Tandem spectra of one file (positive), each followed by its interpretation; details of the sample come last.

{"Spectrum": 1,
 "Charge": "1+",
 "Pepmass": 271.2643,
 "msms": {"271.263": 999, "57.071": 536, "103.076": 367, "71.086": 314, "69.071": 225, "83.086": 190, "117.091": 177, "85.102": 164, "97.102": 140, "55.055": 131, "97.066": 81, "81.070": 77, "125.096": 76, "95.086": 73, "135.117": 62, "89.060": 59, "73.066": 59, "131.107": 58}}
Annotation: C17H35O2+; most likely C17H34O2 as [M+H]+. No structure assigned. Class: Fatty Acyls. (p = 0.99). Retention time: 12.9 min.
Candidates for C17H34O2 [M+H]+, with the chance of each: Methyl hexadecanoate, CCCCCCCCCCCCCCCC(=O)OC, p=0.38; none of these, p=0.62

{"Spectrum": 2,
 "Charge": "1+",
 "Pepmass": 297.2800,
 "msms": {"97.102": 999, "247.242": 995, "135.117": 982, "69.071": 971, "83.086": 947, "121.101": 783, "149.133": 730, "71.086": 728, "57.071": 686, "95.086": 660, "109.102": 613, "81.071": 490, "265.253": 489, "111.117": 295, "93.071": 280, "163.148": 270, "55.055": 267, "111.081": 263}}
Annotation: Ion formula C19H37O2+; adduct and structure open. Class: Fatty Acyls. (p = 1.00). Retention time: 12.9 min.

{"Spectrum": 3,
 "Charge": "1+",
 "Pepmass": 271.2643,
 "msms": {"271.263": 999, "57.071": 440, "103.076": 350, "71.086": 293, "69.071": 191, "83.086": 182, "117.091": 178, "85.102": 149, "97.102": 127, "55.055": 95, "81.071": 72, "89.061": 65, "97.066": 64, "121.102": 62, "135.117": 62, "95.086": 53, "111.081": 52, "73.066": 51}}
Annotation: C17H35O2+; most likely C17H34O2 as [M+H]+. No structure assigned. Class: Fatty Acyls. (p = 0.99). Retention time: 12.9 min.
Candidates for C17H34O2 [M+H]+, with the chance of each: Methyl hexadecanoate, CCCCCCCCCCCCCCCC(=O)OC, p=0.38; none of these, p=0.62

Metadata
Sample origin: Streptomyces coelicolor
MS platform: Diones UltiMate 3000
Preparation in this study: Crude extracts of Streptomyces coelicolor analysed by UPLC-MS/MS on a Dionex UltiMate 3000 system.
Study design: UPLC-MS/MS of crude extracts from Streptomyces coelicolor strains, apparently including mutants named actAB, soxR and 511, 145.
Dataset: Streptomyces data August 2019
Tags: Streptomyces
Repository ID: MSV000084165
